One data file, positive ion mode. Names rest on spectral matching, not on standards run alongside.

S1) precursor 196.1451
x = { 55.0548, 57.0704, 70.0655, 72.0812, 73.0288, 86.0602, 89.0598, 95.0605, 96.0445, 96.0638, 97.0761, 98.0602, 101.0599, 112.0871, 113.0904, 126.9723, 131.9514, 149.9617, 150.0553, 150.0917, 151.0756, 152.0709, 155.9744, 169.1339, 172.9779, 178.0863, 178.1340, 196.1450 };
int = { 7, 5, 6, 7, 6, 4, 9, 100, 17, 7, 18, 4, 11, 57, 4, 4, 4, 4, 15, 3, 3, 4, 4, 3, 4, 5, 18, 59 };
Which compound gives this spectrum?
Likely formula C10H17N3O ([M+H]+, ion C10H18N3O+). Likely class: Fatty Acyls. (p = 0.94). RT = 0.7 min.
Annotated peaks: 55.0548 C4H7+; 57.0704 C4H9+; 70.0655 C4H8N+; 72.0812 C4H10N+; 86.0602 C4H8NO+; 95.0605 C5H7N2+; 96.0445 C5H6NO+; 97.0761 C5H9N2+ loss of C5H9NO; 98.0602 C5H8NO+ loss of C5H10N2; 112.0871 C5H10N3+ loss of C5H8O; 178.1340 C10H16N3+ loss of H2O; 196.1450 C10H18N3O+ (precursor)

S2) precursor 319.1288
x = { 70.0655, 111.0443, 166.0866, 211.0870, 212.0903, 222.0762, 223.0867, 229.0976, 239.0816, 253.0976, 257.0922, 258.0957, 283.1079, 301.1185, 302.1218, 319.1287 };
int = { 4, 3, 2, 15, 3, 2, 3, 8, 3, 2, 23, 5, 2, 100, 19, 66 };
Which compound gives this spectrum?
Ion formula probably C16H19N2O5+. (p = 0.81). RT = 0.6 min.
Chance of each structure for C16H18N2O5 [M+H]+: OCc1cc2c([nH]c3ccccc32)c(C(O)C(O)C(O)CO)n1 0.05; 1-(1H-perimidin-2-yl)pentane-1,2,3,4,5-pentol, OCC(O)C(O)C(O)C(O)C1=Nc2cccc3cccc(c23)N1 0.05; not listed 0.90
Annotated peaks: 211.0870 C13H11N2O+; 229.0976 C13H13N2O2+ loss of C3H6O3; 257.0922 C14H13N2O3+ loss of C2H6O2; 301.1185 C16H17N2O4+ loss of H2O; 319.1287 C16H19N2O5+ (precursor)

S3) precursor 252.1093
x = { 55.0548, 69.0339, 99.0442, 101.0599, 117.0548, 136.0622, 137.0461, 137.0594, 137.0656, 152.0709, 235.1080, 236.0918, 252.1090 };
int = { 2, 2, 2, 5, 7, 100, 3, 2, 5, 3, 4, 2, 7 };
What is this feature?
C10H13N5O3, [M+H]+: Deoxyadenosine or an isomer (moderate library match). Nc1ncnc2c1ncn2C1CC(O)C(CO)O1 The isomer cordycepin (Nc1ncnc2c1ncn2C1OC(CO)CC1O) fits about as well. Compound class: Purine nucleosides. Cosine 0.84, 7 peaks. RT = 0.4 min.
Annotated peaks: 69.0339 C4H5O+; 99.0442 C5H7O2+; 117.0548 C5H9O3+; 136.0622 C5H6N5+; 252.1090 C10H14N5O3+ (precursor)

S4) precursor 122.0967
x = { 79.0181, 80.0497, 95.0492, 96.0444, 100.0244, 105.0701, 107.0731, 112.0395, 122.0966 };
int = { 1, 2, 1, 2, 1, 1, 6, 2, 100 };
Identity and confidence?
Likely formula C8H11N ([M+H]+, ion C8H12N+). (p = 0.99). RT = 0.3 min.
Chance of each structure for C8H11N [M+H]+: 3,4-Dimethylaniline, Cc1ccc(N)cc1C 0.35; 3,5-Xylidine, Cc1cc(C)cc(N)c1 0.04; 2,4-Dimethylaniline, Cc1ccc(N)c(C)c1 0.03; not listed 0.58
Annotated peaks: 80.0497 C5H6N+ loss of C3H6; 105.0701 C8H9+ loss of NH3; 107.0731 C7H9N+•; 122.0966 C8H12N+ (precursor)

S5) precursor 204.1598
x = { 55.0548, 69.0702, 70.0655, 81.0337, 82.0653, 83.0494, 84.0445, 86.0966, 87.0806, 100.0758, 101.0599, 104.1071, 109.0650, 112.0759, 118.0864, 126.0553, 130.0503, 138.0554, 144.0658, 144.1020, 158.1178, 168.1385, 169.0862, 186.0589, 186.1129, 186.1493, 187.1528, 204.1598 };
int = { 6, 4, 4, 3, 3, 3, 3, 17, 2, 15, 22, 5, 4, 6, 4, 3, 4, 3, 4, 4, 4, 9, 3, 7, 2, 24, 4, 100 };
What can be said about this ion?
Composition C10H22NO3+; not identified further. (p = 1.00). RT = 0.5 min.
Annotated peaks: 55.0548 C4H7+; 69.0702 C5H9+; 70.0655 C4H8N+; 81.0337 C5H5O+; 82.0653 C5H8N+; 83.0494 C5H7O+; 84.0445 C4H6NO+; 86.0966 C5H12N+; 87.0806 C5H11O+; 100.0758 C5H10NO+; 101.0599 C5H9O2+; 104.1071 C5H14NO+; 109.0650 C7H9O+ loss of C3H13NO2; 112.0759 C6H10NO+ loss of C4H12O2; 118.0864 C5H12NO2+ loss of C5H10O; 144.1020 C7H14NO2+ loss of C3H8O; 158.1178 C8H16NO2+ loss of C2H6O; 168.1385 C10H18NO+ loss of 2 H2O; 186.1493 C10H20NO2+ loss of H2O; 204.1598 C10H22NO3+ (precursor)

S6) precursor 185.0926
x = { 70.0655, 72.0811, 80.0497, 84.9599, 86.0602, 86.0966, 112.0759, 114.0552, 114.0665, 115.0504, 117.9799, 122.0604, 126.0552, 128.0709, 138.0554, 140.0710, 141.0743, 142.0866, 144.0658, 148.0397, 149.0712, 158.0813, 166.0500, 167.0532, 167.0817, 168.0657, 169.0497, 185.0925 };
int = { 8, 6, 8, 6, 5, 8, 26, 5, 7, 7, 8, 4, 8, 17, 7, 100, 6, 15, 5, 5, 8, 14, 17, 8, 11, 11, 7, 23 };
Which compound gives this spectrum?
Composition C8H13N2O3+; not identified further. (p = 0.98). RT = 0.4 min.
Annotated peaks: 70.0655 C4H8N+; 72.0811 C4H10N+; 80.0497 C5H6N+; 86.0602 C4H8NO+ loss of C4H5NO2; 86.0966 C5H12N+ loss of C3HNO3; 112.0759 C6H10NO+ loss of C2H3NO2; 114.0552 C5H8NO2+ loss of C3H5NO; 115.0504 C4H7N2O2+ loss of C4H6O; 122.0604 C7H8NO+ loss of CH5NO2; 126.0552 C6H8NO2+ loss of C2H5NO; 128.0709 C6H10NO2+ loss of C2H3NO; 138.0554 C7H8NO2+ loss of CH5NO; 140.0710 C7H10NO2+ loss of CH3NO; 142.0866 C7H12NO2+ loss of HNCO; 144.0658 C6H10NO3+ loss of C2H3N; 149.0712 C8H9N2O+ loss of 2 H2O; 158.0813 C7H12NO3+ loss of HCN; 167.0817 C8H11N2O2+ loss of H2O; 168.0657 C8H10NO3+ loss of NH3; 185.0925 C8H13N2O3+ (precursor)

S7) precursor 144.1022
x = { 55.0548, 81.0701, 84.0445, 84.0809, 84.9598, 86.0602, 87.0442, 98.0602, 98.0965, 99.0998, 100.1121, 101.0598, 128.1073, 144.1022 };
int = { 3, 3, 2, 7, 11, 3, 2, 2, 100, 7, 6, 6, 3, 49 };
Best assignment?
Composition C7H14NO2+; not identified further. (p = 1.00). RT = 0.3 min.
Annotated peaks: 84.0809 C5H10N+ loss of C2H4O2; 98.0965 C6H12N+ loss of CH2O2; 100.1121 C6H14N+ loss of CO2; 101.0598 C5H9O2+ loss of C2H5N; 144.1022 C7H14NO2+ (precursor)

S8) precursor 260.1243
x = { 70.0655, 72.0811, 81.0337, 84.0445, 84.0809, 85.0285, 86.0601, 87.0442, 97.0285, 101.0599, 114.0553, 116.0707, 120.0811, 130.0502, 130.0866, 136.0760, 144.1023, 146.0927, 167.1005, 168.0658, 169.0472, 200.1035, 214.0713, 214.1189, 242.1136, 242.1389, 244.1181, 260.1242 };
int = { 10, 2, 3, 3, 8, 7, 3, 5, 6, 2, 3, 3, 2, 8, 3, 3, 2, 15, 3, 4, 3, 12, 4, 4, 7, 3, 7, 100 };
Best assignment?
Likely formula C10H17N3O5 ([M+H]+, ion C10H18N3O5+). (p = 0.85). RT = 0.3 min.
Annotated peaks: 70.0655 C4H8N+; 72.0811 C4H10N+; 81.0337 C5H5O+; 84.0445 C4H6NO+; 84.0809 C5H10N+; 85.0285 C4H5O2+; 86.0601 C4H8NO+; 87.0442 C4H7O2+; 97.0285 C5H5O2+; 101.0599 C5H9O2+; 114.0553 C5H8NO2+; 116.0707 C5H10NO2+; 120.0811 C8H10N+; 130.0502 C5H8NO3+; 130.0866 C6H12NO2+; 136.0760 C8H10NO+; 144.1023 C7H14NO2+; 146.0927 C5H12N3O2+; 168.0658 C8H10NO3+ loss of C2H8N2O2; 200.1035 C8H14N3O3+ loss of C2H4O2; 214.0713 C9H12NO5+ loss of CH6N2; 214.1189 C9H16N3O3+ loss of CH2O2; 242.1136 C10H16N3O4+ loss of H2O; 260.1242 C10H18N3O5+ (precursor)

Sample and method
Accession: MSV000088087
